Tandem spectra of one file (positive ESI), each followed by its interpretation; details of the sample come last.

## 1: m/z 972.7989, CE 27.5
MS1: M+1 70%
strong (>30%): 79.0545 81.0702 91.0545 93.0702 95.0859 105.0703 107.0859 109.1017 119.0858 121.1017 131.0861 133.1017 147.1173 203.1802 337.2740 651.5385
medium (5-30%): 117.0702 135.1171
Lipid: TG 60:10 (C63H102O6, [M+NH4]+). RT 1199 s.
Fragment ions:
m/z 79.0545 C6H7+
m/z 81.0702 C6H9+
m/z 91.0545 C7H7+
m/z 93.0702 C7H9+
m/z 95.0859 C7H11+
m/z 105.0703 C8H9+
m/z 107.0859 C8H11+
m/z 109.1017 C8H13+
m/z 117.0702 C9H9+
m/z 119.0858 C9H11+
m/z 121.1017 C9H13+
m/z 131.0861 C10H11+
m/z 133.1017 C10H13+
m/z 135.1171 C10H15+
m/z 147.1173 C11H15+
m/z 203.1802 C15H23+
m/z 337.2740 C21H37O3+
m/z 651.5385 C43H71O4+

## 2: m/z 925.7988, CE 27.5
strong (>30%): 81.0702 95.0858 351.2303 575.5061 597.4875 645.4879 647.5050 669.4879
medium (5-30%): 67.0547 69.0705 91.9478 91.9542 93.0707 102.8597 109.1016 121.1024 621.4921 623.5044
The ion is C58H105N2O6+. Another ion of the same compound would help confirm this. (p = 0.96). RT 1203 s.
Fragment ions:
m/z 67.0547 C5H7+
m/z 69.0705 C5H9+
m/z 81.0702 C6H9+
m/z 93.0707 C7H9+
m/z 95.0858 C7H11+
m/z 109.1016 C8H13+
m/z 121.1024 C9H13+
m/z 575.5061 C37H67O4+
m/z 645.4879 C38H65N2O6+
m/z 647.5050 C38H67N2O6+

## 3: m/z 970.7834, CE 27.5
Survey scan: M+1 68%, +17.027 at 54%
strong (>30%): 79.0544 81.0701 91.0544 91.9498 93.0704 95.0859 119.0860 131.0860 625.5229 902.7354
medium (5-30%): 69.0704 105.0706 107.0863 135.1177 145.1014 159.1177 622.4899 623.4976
The ion is C63H104NO6+. (p = 1.00). RT 1200 s.
Fragment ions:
m/z 69.0704 C5H9+
m/z 79.0544 C6H7+
m/z 81.0701 C6H9+
m/z 91.0544 C7H7+
m/z 93.0704 C7H9+
m/z 95.0859 C7H11+
m/z 105.0706 C8H9+
m/z 107.0863 C8H11+
m/z 119.0860 C9H11+
m/z 131.0860 C10H11+
m/z 135.1177 C10H15+
m/z 145.1014 C11H13+
m/z 159.1177 C12H15+
m/z 622.4899 C40H64NO4+
m/z 623.4976 C40H65NO4+•
m/z 625.5229 C41H69O4+
m/z 902.7354 C62H96NO3+ (CH8O3 lost)

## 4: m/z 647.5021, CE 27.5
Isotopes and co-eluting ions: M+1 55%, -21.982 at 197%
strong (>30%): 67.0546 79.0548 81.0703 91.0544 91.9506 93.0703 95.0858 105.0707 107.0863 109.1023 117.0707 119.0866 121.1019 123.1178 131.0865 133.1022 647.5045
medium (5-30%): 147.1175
The ion is C41H68NaO4+. Another ion of the same compound would help confirm this. (p = 0.97). RT 1200 s.
Fragment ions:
m/z 67.0546 C5H7+
m/z 79.0548 C6H7+
m/z 81.0703 C6H9+
m/z 91.0544 C7H7+
m/z 93.0703 C7H9+
m/z 95.0858 C7H11+
m/z 105.0707 C8H9+
m/z 107.0863 C8H11+
m/z 109.1023 C8H13+
m/z 117.0707 C9H9+
m/z 119.0866 C9H11+
m/z 121.1019 C9H13+
m/z 123.1178 C9H15+
m/z 131.0865 C10H11+
m/z 133.1022 C10H13+
m/z 147.1175 C11H15+
m/z 647.5045 precursor

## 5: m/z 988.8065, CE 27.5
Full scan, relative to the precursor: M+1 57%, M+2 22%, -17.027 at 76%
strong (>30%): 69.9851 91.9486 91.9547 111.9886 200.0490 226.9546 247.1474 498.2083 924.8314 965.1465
Unassigned. RT 1203 s.

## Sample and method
MS platform: Thermo Q Exactive Orbitrap
Run type: pooled QC
This injection: material: Blood (plasma); chromatography: Reversed phase; Thermo Acclaim C30 (150 x 2.1mm,3um)
Title: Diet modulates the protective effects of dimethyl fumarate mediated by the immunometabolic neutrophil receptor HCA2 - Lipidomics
